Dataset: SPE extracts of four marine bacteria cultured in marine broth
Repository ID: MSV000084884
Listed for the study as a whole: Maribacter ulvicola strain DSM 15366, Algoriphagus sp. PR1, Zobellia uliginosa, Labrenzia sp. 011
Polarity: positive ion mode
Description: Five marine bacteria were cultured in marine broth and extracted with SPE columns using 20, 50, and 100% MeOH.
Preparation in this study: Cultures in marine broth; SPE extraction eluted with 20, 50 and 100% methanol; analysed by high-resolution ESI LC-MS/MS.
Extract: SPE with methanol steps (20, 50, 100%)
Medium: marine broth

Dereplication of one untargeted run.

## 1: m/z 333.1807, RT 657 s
57.0343:16[C3H5O+] 70.0295:13[C3H4NO+] 88.0398:61[C3H6NO2+] 144.0657:15[C6H10NO3+] 162.1277:100[C11H16N+] 172.0603:80[C7H10NO4+] 188.1065:34[C12H14NO+] 214.1224:100[C14H16NO+] 242.1171:74[C15H16NO2+ (loss of C3H9NO2)] 260.1277:38[C15H18NO3+ (loss of C3H7NO)]
C18H25N2O4+; most likely C18H24N2O4 as [M+H]+. No structure assigned. (p = 0.99)

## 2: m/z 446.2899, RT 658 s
145.1012:16[C11H13+] 147.1166:31[C11H15+] 188.1069:82[C12H14NO+] 317.0945:26 325.2523:94[C23H33O+] 335.2372:14[C24H31O+] 353.2475:27[C24H33O2+ (loss of C2H7NO3)] 371.2569:58[C24H35O3+ (loss of C2H5NO2)] 428.1289:12 446.2899:100[C26H40NO5+ (precursor)]
Ion formula C26H40NO5+; adduct and structure open. Class: Steroids and steroid derivatives. (p = 1.00)

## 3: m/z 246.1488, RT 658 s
69.0706:94[C5H9+] 132.0808:29[C9H10N+] 160.0755:100[C10H10NO+ (loss of C5H10O)] 172.0755:23[C11H10NO+ (loss of C4H10O)] 176.9715:10 178.0863:9[C10H12NO2+ (loss of C5H8)] 186.1282:9[C13H16N+ (loss of C2H4O2)] 200.1432:30[C14H18N+ (loss of CH2O2)] 228.1378:15[C15H18NO+ (loss of H2O)] 246.1491:45[C15H20NO2+ (precursor)]
Ion formula C15H20NO2+; adduct and structure open. (p = 1.00)

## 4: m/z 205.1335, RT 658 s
105.0702:76[C8H9+] 106.0734:3 122.0965:100[C8H12N+ (loss of C4H5NO)] 123.0999:4 146.0962:3 164.1069:99[C10H14NO+ (loss of C2H3N)] 165.1104:5 188.1071:1
Ion formula C12H17N2O+; adduct and structure open. (p = 1.00)

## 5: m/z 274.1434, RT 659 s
69.0706:100[C5H9+] 167.1437:18 198.1278:20[C14H16N+ (loss of C2H4O3)] 206.0817:19[C11H12NO3+ (loss of C5H8)] 214.1228:18[C14H16NO+ (loss of C2H4O2)] 218.0810:35[C12H12NO3+ (loss of C4H8)] 228.1019:18[C14H14NO2+ (loss of C2H6O)] 228.1383:19[C15H18NO+ (loss of CH2O2)] 233.0671:16 256.1331:15[C16H18NO2+ (loss of H2O)]
C16H20NO3+; most likely C16H19NO3 as [M+H]+. No structure assigned. Class: Indoles and derivatives. (p = 0.91).
Structure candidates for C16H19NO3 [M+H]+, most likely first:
CC(C)=CCc1ccc2c(CC(O)C(=O)O)c[nH]c2c1 (in silico): 0.11
not listed: 0.89

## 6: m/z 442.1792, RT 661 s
69.0706:27[C5H9+] 114.0552:50[C5H8NO2+] 116.0167:33[C4H6NOS+] 183.0588:47[C8H11N2OS+] 198.1278:41[C14H16N+] 214.1222:26[C14H16NO+] 229.0641:83 241.0424:42[C13H9N2OS+] 257.0587:100[C10H13N2O4S+] 356.0694:77[C17H14N3O4S+ (loss of C6H14)]
C23H28N3O4S+; most likely C23H27N3O4S as [M+H]+. No structure assigned. (p = 0.83)

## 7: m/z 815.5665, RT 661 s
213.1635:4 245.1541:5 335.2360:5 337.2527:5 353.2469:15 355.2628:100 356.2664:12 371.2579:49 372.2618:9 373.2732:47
Not annotated.

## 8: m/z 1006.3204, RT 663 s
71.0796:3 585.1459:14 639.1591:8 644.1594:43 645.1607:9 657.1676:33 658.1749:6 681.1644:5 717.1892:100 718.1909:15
Not annotated.

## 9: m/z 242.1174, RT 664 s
69.0705:9[C5H9+] 146.0600:6[C9H8NO+ (loss of C6H8O)] 157.0884:1 158.0599:8[C10H8NO+ (loss of C5H8O)] 172.1117:6[C12H14N+ (loss of C3H2O2)] 185.0837:1 200.1067:25[C13H14NO+ (loss of C2H2O)] 201.1104:2 214.1223:13[C14H16NO+ (loss of CO)] 242.1171:100[C15H16NO2+ (precursor)]
Ion formula C15H16NO2+; adduct and structure open. (p = 0.99)

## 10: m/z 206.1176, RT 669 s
105.0702:89[C8H9+] 106.0735:12 120.0446:1 122.0966:100[C8H12N+ (loss of C4H4O2)] 123.1000:14 146.0963:4 164.1070:94[C10H14NO+ (loss of C2H2O)] 165.1105:18 188.1070:25[C12H14NO+ (loss of H2O)] 189.1101:1
C12H16NO2+; most likely C12H15NO2 as [M+H]+. No structure assigned. (p = 0.99)

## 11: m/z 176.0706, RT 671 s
87.0446:26[C4H7O2+ (loss of C6H3N)] 91.0548:12[C7H7+ (loss of C3H3NO2)] 118.0655:15[C8H8N+ (loss of C2H2O2)] 130.0652:100[C9H8N+ (loss of CH2O2)] 134.0606:20[C8H8NO+ (loss of C2H2O)] 135.0549:4 136.0760:36 148.0759:4[C9H10NO+ (loss of CO)] 158.0602:15[C10H8NO+ (loss of H2O)] 176.0703:37[C10H10NO2+ (precursor)]
Ion formula C10H10NO2+; adduct and structure open. Class: Indoles and derivatives. (p = 1.00)

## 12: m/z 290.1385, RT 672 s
69.0705:16[C5H9+] 148.0757:22[C9H10NO+] 160.0756:11[C10H10NO+] 162.1276:38[C11H16N+] 216.1382:100[C14H18NO+ (loss of C2H2O3)] 217.1411:11 226.1224:50[C15H16NO+ (loss of CH2O2 + H2O)] 244.1332:31[C15H18NO2+ (loss of CH2O2)] 254.1173:14[C16H16NO2+ (loss of 2 H2O)] 272.1278:60[C16H18NO3+ (loss of H2O)]
C16H20NO4+; most likely C16H19NO4 as [M+H]+. No structure assigned. Class: Benzene and substituted derivatives. (p = 0.94)

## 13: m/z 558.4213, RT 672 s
57.0342:5[C3H5O+] 59.0500:100[C3H7O+] 117.0911:58[C6H13O2+] 175.1333:22[C9H19O3+] 233.1756:5[C12H25O4+] 402.7197:4 477.3170:5
C27H56O10, seen as [M+NH4]+; assigned to PPG (9), CC(O)COC(C)COC(C)COC(C)COC(C)COC(C)COC(C)COC(C)COC(C)CO. Class: Organooxygen compounds. (p = 0.97).
Structure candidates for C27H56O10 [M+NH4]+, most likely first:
PPG (9), CC(O)COC(C)COC(C)COC(C)COC(C)COC(C)COC(C)COC(C)COC(C)CO: 0.97
not listed: 0.03

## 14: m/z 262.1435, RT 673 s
69.0705:24[C5H9+] 94.0657:15[C6H8N+] 101.0237:16[C4H5O3+] 106.0653:16[C7H8N+] 148.0756:22[C9H10NO+] 160.0754:9[C10H10NO+] 162.1275:100[C11H16N+] 216.1381:81[C14H18NO+ (loss of CH2O2)] 244.1331:54[C15H18NO2+ (loss of H2O)] 262.1436:11[C15H20NO3+ (precursor)]
Ion formula C15H20NO3+; adduct and structure open. Class: Benzene and substituted derivatives. (p = 1.00)

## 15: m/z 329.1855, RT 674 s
69.0705:33[C5H9+] 188.0704:33[C11H10NO2+] 198.1272:29[C14H16N+] 212.1066:100[C14H14NO+] 215.1176:26[C13H15N2O+] 227.1536:26[C15H19N2+] 256.1327:68[C16H18NO2+ (loss of C3H7NO)] 261.1236:20[C14H17N2O3+ (loss of C5H8)] 273.1235:29[C15H17N2O3+ (loss of C4H8)] 283.1808:21[C18H23N2O+ (loss of CH2O2)]
C19H25N2O3+; most likely C19H24N2O3 as [M+H]+. No structure assigned. (p = 0.99)

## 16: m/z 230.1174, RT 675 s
58.0081:1 69.0705:100[C5H9+] 71.0693:3 71.0733:2 118.0653:22[C8H8N+] 162.0547:70[C9H8NO2+ (loss of C5H8)] 174.0541:2 212.1073:1 214.0870:2 230.1177:2[C14H16NO2+ (precursor)]
C14H16NO2+; most likely C14H15NO2 as [M+H]+. No structure assigned. Class: Indoles and derivatives. (p = 0.99).
Structure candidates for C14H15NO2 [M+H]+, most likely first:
1-(3-methylbut-2-enyl)indole-3-carboxylic acid, CC(C)=CCn1cc(C(=O)O)c2ccccc21: 0.48
not listed: 0.52

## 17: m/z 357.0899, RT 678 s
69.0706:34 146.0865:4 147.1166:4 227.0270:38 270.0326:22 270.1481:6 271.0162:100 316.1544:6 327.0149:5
No annotation.

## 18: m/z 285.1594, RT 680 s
69.0705:20[C5H9+] 71.0448:19 120.0809:18[C8H10N+] 212.1431:100[C15H18N+ (loss of C2H3NO2)] 216.1382:43[C14H18NO+ (loss of C3H3NO)] 241.0432:24 244.1334:61[C15H18NO2+ (loss of C2H3N)] 244.2634:26 245.1276:42[C14H17N2O2+ (loss of C3H4)] 285.1596:30[C17H21N2O2+ (precursor)]
Ion formula C17H21N2O2+; adduct and structure open. (p = 0.99)

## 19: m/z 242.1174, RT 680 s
69.0706:20[C5H9+] 132.0444:4 134.0600:7[C8H8NO+] 146.0599:11[C9H8NO+ (loss of C6H8O)] 174.1276:4 200.1068:1 202.1225:100 214.1221:1 242.1174:8[C15H16NO2+ (precursor)]
Tentative composition C15H16NO2+. (p = 0.85)

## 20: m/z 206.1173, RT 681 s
105.0702:88[C8H9+] 106.0734:12 122.0965:100[C8H12N+ (loss of C4H4O2)] 123.0999:15 146.0963:4 164.1069:88[C10H14NO+ (loss of C2H2O)] 165.1104:18 188.1069:11[C12H14NO+ (loss of H2O)]
C12H16NO2+; most likely C12H15NO2 as [M+H]+. No structure assigned. (p = 0.99)
